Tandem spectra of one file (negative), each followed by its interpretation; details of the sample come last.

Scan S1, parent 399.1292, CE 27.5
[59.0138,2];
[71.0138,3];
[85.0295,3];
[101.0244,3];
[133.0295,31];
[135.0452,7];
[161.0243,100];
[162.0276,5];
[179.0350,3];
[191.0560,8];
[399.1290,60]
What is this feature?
Likely formula C18H24O10 ([M-H]-, ion C18H23O10-).

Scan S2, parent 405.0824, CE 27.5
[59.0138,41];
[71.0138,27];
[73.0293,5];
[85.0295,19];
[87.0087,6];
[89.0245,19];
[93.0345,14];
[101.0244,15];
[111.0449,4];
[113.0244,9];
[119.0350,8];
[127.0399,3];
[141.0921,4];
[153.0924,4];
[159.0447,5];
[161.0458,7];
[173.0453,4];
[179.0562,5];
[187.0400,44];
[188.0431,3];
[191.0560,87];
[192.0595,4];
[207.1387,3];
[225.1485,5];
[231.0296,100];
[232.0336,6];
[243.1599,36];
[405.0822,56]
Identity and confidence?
Peaks explained: 231.0296 C12H7O5-, 191.0560 C7H11O6-. Likely formula C19H18O10 ([M-H]-, ion C19H17O10-).
Possible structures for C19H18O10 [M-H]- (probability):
O=C(C=Cc1cc2ccc(=O)oc2cc1O)OC1CC(O)(C(=O)O)CC(O)C1O (in silico) (0.12)
none of these (0.88)

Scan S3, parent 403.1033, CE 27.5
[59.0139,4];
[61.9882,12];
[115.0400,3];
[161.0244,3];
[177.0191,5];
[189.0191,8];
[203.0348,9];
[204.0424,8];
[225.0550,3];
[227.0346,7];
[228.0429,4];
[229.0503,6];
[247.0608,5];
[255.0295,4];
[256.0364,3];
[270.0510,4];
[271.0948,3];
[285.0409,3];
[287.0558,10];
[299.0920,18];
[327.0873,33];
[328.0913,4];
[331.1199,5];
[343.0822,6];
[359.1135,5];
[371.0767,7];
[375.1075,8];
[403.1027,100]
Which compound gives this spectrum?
Fragment formulas: 327.0873 C18H15O6-, 299.0920 C17H15O5-, 287.0558 C15H11O6-, 203.0348 C11H7O4-. Composition C20H19O9-; not identified further.

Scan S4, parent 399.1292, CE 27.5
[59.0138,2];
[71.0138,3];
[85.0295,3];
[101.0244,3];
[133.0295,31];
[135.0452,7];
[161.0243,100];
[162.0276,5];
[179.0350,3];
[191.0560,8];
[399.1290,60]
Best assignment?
Assigned ions: 161.0243 C9H5O3-, 133.0295 C8H5O2-. Likely formula C18H24O10 ([M-H]-, ion C18H23O10-).

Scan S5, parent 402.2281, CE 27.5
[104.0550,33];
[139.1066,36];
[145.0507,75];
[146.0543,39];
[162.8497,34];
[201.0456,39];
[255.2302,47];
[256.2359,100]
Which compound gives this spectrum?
Not annotated.

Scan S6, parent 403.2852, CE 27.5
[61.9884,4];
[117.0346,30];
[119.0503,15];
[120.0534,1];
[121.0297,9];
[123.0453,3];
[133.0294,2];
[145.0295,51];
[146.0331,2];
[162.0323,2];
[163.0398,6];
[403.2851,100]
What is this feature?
Peaks explained: 145.0295 C9H5O2-, 117.0346 C8H5O-. Likely formula C25H40O4 ([M-H]-, ion C25H39O4-). Likely class: Cinnamic acids and derivatives.
Possible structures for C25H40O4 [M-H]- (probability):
O=C(C=Cc1ccc(O)cc1)OCCCCCCCCCCCCCCCCO (in silico) (0.11)
none of these (0.89)

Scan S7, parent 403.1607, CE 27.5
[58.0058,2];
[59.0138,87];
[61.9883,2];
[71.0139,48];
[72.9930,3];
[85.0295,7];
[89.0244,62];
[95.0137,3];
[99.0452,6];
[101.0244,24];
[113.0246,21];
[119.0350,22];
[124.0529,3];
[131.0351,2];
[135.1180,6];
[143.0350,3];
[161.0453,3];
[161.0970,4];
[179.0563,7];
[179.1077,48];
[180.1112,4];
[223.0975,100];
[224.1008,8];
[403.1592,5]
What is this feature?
Assigned ions: 223.0975 C12H15O4-, 59.0138 C2H3O2-. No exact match. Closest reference: Hydroxytyrosol 1-O-glucoside, OCC1OC(OCCc2ccc(O)c(O)c2)C(O)C(O)C1O ([M-H]- 315.1085), shifted by +88.0524 (+C4H8O2). So [M-H]- of C18H28O10. The formula is firmer than the structure.

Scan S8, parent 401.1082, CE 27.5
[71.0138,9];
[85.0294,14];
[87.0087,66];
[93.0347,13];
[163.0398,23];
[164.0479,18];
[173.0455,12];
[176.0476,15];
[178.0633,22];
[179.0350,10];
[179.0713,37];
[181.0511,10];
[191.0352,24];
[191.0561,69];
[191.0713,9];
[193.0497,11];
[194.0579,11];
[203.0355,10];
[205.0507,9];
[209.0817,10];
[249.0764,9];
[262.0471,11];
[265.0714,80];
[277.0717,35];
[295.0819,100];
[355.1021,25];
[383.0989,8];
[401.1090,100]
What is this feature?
Fragment formulas: 295.0819 C14H15O7-, 277.0717 C14H13O6-, 265.0714 C13H13O6-, 191.0561 C7H11O6-, 179.0713 C10H11O3-, 87.0087 C3H3O3-. Composition C17H21O11-; not identified further.

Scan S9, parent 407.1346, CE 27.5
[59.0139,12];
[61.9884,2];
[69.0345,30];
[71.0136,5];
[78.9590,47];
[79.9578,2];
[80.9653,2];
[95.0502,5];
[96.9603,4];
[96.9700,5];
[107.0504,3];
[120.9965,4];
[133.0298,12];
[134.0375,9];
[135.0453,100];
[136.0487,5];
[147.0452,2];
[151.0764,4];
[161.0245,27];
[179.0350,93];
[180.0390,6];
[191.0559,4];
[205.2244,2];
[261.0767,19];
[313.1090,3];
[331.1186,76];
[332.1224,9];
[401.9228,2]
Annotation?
Fragment formulas: 179.0350 C9H7O4-, 135.0453 C8H7O2-. Composition C20H23O9-; not identified further.

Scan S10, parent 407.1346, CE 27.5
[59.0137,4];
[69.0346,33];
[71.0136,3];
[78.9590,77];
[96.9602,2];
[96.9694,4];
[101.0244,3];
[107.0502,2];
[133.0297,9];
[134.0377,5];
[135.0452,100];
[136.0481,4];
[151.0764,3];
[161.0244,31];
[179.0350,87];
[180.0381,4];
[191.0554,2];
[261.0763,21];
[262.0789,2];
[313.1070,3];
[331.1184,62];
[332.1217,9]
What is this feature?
Peaks explained: 331.1184 C18H19O6-, 179.0350 C9H7O4-, 135.0452 C8H7O2-, 69.0346 C4H5O-. Composition C20H23O9-; not identified further.

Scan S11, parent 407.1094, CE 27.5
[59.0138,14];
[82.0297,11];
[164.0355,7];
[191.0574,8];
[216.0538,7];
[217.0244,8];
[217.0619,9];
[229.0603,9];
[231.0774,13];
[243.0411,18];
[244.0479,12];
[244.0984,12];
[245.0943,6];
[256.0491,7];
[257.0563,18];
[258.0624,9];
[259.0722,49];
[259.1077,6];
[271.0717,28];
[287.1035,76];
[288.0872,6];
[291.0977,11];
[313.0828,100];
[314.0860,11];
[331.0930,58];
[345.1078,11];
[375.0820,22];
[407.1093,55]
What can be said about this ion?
Fragments: 331.0930 C16H15N2O6-, 313.0828 C16H13N2O5-, 287.1035 C15H15N2O4-, 259.0722 C13H11N2O4-. Likely formula C18H20N2O9 ([M-H]-, ion C18H19N2O9-).

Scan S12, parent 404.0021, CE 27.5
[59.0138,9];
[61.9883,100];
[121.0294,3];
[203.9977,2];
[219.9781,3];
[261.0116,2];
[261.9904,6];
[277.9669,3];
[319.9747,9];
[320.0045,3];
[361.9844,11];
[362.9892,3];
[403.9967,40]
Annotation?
Unassigned.

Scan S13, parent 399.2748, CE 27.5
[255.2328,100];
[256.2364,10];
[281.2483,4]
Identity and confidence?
Fragments: 281.2483 C18H33O2-, 255.2328 C16H31O2-. Likely formula C22H40O6 ([M-H]-, ion C22H39O6-).

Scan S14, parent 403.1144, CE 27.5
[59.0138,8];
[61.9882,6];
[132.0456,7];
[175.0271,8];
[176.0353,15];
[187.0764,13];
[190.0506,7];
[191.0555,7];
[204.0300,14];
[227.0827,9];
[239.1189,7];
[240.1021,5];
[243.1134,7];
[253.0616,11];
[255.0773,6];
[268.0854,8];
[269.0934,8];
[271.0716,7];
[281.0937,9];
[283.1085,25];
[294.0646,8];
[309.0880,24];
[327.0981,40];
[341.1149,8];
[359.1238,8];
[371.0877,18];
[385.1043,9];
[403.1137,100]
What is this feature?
Main product ions: 327.0981 C17H15N2O5-, 309.0880 C17H13N2O4-, 283.1085 C16H15N2O3-. Composition C19H19N2O8-; not identified further.

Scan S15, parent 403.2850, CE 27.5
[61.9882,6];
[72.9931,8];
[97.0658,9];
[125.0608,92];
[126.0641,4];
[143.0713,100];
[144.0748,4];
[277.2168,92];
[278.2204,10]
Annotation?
Composition C25H39O4-; not identified further.

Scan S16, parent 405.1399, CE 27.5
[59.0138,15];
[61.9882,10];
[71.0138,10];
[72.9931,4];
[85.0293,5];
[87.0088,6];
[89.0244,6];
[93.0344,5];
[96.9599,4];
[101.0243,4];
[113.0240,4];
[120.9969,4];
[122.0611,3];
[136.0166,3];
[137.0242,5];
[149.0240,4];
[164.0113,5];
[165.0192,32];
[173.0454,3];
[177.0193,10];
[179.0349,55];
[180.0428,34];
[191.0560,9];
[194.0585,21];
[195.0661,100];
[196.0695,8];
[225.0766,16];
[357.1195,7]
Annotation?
Peaks explained: 225.0766 C11H13O5-, 195.0661 C10H11O4-, 179.0349 C9H7O4-, 165.0192 C8H5O4-. Composition C17H25O11-; not identified further.

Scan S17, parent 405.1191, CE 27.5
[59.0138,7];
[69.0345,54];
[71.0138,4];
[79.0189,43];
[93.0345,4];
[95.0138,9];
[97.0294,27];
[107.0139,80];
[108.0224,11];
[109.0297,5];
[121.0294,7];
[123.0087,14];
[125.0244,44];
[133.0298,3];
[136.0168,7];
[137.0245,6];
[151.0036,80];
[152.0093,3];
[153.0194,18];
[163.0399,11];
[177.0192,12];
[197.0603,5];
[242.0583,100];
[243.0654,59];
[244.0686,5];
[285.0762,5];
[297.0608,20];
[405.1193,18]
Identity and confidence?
Fragments: 177.0192 C9H5O4-, 153.0194 C7H5O4-, 79.0189 C5H3O-. Tentative: trichocarpin (C20H22O9, [M-H]-), O=C(OCc1ccccc1)c1cc(O)ccc1OC1OC(CO)C(O)C(O)C1O, or a close isomer. (Organic oxygen compounds > Organooxygen compounds).

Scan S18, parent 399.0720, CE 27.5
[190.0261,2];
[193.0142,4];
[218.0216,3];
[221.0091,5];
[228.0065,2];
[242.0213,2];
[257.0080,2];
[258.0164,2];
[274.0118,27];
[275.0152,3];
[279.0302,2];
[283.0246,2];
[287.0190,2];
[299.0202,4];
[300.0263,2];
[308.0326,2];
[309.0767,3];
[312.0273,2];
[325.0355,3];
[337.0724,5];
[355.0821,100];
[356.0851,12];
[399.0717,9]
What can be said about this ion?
Fragments: 355.0821 C19H15O7-, 337.0724 C19H13O6-, 193.0142 C9H5O5-. Likely formula C20H16O9 ([M-H]-, ion C20H15O9-).

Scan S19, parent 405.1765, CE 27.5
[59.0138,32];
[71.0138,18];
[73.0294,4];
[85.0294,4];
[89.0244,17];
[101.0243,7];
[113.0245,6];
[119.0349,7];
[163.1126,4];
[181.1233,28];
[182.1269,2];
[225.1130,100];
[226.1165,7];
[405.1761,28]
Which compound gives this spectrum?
Fragments: 225.1130 C12H17O4-, 181.1233 C11H17O2-, 71.0138 C3H3O2-, 59.0138 C2H3O2-. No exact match. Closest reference: 12:4+3O fatty acyl hexoside, O=C(O)CC1CCC(=O)C1CC=CCCOC1OC(CO)C(O)C(O)C1O ([M-H]- 387.1661), shifted by +18.0106 (+H2O). That gives C18H29O10-. The link is tentative.

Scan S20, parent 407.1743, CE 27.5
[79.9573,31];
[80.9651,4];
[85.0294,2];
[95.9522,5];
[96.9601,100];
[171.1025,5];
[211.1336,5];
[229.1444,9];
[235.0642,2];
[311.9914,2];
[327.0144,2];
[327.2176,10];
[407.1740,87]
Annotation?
Assigned ions: 327.2176 C18H31O5-, 229.1444 C12H21O4-, 211.1336 C12H19O3-, 96.9601 HO4S-. Likely formula C18H32O8S ([M-H]-, ion C18H31O8S-).

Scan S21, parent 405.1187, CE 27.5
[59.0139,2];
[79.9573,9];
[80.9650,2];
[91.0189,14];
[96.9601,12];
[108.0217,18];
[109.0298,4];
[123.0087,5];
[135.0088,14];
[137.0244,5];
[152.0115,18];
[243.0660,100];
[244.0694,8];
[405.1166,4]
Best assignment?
Peaks explained: 243.0660 C14H11O4-, 109.0298 C6H5O2-. Level 3: related to the [M-H]- ion of a known compound, O=C(Cc1ccccc1)c1ccc(OC2OC(CO)C(O)C(O)C2O)cc1O, with +O (+15.9949 Da). Ion C20H21O9-, neutral C20H22O9. The link is tentative.

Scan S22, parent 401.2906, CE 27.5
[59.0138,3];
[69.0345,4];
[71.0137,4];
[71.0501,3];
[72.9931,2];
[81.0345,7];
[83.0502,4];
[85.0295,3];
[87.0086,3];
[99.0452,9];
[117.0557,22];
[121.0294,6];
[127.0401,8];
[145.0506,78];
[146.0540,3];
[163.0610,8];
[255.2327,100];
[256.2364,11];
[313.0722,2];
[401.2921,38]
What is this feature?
Main product ions: 255.2327 C16H31O2-, 145.0506 C6H9O4-, 117.0557 C5H9O3-, 99.0452 C5H7O2-. Composition C22H41O6-; not identified further. Likely class: Fatty Acyls.

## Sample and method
Study organism: Nyssa sinensis
Instrument: Q Exactive
Study: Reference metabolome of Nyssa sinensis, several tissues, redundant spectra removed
